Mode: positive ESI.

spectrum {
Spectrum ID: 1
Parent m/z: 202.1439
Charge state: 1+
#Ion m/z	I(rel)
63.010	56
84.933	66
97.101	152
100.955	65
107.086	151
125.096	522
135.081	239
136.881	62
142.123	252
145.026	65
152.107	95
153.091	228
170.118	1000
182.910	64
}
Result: Likely formula C10H19NO3 ([M+H]+, ion C10H20NO3+). Class: Fatty Acyls. Observed at 5.8 min.
Chance of each structure for C10H19NO3 [M+H]+: methyl 9-amino-9-oxononanoate, COC(=O)CCCCCCCC(N)=O 0.42; 10-amino-10-oxodecanoic acid, NC(=O)CCCCCCCCC(=O)O 0.03; 8-amino-3,6-dimethyl-8-oxooctanoic acid, CC(CCC(C)CC(=O)O)CC(N)=O 0.03; not listed 0.52
Peak formulas, by exact mass: 170.118 C9H16NO2+; 153.091 C9H13O2+; 152.107 C9H14NO+; 142.123 C8H16NO+; 135.081 C9H11O+; 125.096 C8H13O+; 107.086 C8H11+; 97.101 C7H13+

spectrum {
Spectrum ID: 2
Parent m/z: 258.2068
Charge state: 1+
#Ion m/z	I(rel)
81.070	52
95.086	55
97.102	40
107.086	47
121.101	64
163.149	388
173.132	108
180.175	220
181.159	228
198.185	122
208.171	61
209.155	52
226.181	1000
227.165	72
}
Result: Likely formula C14H27NO3 ([M+H]+, ion C14H28NO3+). Class: Fatty Acyls. Observed at 9.0 min.
Chance of each structure for C14H27NO3 [M+H]+: COC(=O)CCCCCCCCCCCC(N)=O (in silico) 0.09; 14-amino-14-oxotetradecanoic acid, NC(=O)CCCCCCCCCCCCC(=O)O (in silico) 0.03; not listed 0.88
Peak formulas, by exact mass: 227.165 C13H23O3+; 226.181 C13H24NO2+; 208.171 C13H22NO+; 198.185 C12H24NO+; 181.159 C12H21O+; 180.175 C12H22N+; 173.132 C13H17+; 163.149 C12H19+; 121.101 C9H13+; 107.086 C8H11+; 95.086 C7H11+; 81.070 C6H9+

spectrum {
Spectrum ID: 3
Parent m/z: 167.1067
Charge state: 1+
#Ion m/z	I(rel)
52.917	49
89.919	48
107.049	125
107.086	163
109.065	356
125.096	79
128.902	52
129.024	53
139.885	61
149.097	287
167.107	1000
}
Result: Likely formula C10H14O2 ([M+H]+, ion C10H15O2+). Observed at 5.0 min.
Chance of each structure for C10H14O2 [M+H]+: 1-(4-hydroxy-1-methylcyclohexa-2,4-dien-1-yl)propan-2-one, CC(=O)CC1(C)C=CC(O)=CC1 0.11; Hamavellone A, CC(=O)C=CC1C(C)C1C(C)=O 0.09; not listed 0.80
Peak formulas, by exact mass: 167.107 precursor; 149.097 C10H13O+; 125.096 C8H13O+; 109.065 C7H9O+; 107.086 C8H11+; 107.049 C7H7O+

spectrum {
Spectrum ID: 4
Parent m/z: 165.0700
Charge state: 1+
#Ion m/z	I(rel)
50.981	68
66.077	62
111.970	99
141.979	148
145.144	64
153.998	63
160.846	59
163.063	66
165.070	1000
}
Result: No confident match or formula. Observed at 5.0 min.

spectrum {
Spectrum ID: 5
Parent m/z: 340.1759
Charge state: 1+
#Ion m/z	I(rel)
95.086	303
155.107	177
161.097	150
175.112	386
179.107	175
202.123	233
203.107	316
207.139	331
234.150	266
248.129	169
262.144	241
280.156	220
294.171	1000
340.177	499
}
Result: Likely formula C17H25NO6 ([M+H]+, ion C17H26NO6+). Class: Carboxylic acids and derivatives. Observed at 5.3 min.
Peak formulas, by exact mass: 340.177 precursor; 294.171 C16H24NO4+; 280.156 C15H22NO4+; 262.144 C15H20NO3+; 248.129 C14H18NO3+; 234.150 C14H20NO2+; 207.139 C13H19O2+; 203.107 C13H15O2+; 202.123 C13H16NO+; 179.107 C11H15O2+; 175.112 C12H15O+; 161.097 C11H13O+; 155.107 C9H15O2+; 95.086 C7H11+

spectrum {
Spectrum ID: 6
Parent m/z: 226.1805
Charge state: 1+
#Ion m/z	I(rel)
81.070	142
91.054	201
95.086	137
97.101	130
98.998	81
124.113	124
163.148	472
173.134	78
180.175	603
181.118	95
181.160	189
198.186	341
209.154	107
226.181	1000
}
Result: Ion formula C13H24NO2+; adduct and structure open. Observed at 9.0 min.
Peak formulas, by exact mass: 226.181 precursor; 209.154 C13H21O2+; 198.186 C12H24NO+; 181.160 C12H21O+; 180.175 C12H22N+; 173.134 C13H17+; 163.148 C12H19+; 124.113 C8H14N+; 97.101 C7H13+; 95.086 C7H11+; 91.054 C7H7+; 81.070 C6H9+

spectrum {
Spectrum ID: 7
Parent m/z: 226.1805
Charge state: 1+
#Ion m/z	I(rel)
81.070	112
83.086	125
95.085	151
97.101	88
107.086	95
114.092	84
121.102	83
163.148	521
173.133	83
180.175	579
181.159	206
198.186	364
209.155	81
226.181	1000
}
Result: Ion formula C13H24NO2+; adduct and structure open. Observed at 7.4 min.
Peak formulas, by exact mass: 226.181 precursor; 198.186 C12H24NO+; 181.159 C12H21O+; 180.175 C12H22N+; 173.133 C13H17+; 163.148 C12H19+; 121.102 C9H13+; 114.092 C6H12NO+; 107.086 C8H11+; 97.101 C7H13+; 95.085 C7H11+; 83.086 C6H11+; 81.070 C6H9+

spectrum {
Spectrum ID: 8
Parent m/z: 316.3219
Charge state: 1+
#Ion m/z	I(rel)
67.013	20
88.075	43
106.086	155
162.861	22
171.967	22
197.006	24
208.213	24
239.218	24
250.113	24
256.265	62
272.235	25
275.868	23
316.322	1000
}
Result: Best ion formula, uncertain: C19H42NO2+. Observed at 9.8 min.
Chance of each structure for C19H38O2 [M+NH4]+: FA 19:0, CCCCCCCCCCCCCCCCCCC(=O)O 0.23; Methyl stearate, CCCCCCCCCCCCCCCCCC(=O)OC 0.09; not listed 0.68
Peak formulas, by exact mass: 316.322 precursor; 256.265 C16H34NO+; 106.086 C4H12NO2+; 88.075 C4H10NO+

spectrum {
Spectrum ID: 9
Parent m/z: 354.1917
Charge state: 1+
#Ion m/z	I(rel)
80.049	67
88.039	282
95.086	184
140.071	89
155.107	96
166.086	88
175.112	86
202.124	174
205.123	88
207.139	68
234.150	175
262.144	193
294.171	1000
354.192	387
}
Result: Likely formula C18H27NO6 ([M+H]+, ion C18H28NO6+). Observed at 5.9 min.
Chance of each structure for C18H27NO6 [M+H]+: COC(=O)CC1C(C(C)=CC=CC(C)C(=O)OC)CNC1C(=O)OC (in silico) 0.14; not listed 0.86
Peak formulas, by exact mass: 354.192 precursor; 294.171 C16H24NO4+; 262.144 C15H20NO3+; 234.150 C14H20NO2+; 207.139 C13H19O2+; 205.123 C13H17O2+; 202.124 C13H16NO+; 175.112 C12H15O+; 166.086 C9H12NO2+; 155.107 C9H15O2+; 140.071 C7H10NO2+; 95.086 C7H11+; 88.039 C3H6NO2+; 80.049 C5H6N+

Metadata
Listed for the study as a whole: Synechococcus, environmental samples
MS platform: LTQ Orbitrap Elite
Preparation in this study: Solid-phase extraction (PPL) of dissolved organic matter; LC-MS/MS on LTQ Orbitrap Elite in positive mode.
Sample: method: LTQ Orbitrap Elite, positive mode, MS2
Data set: DOM Interlab-LC-MS 2021 Lab 04
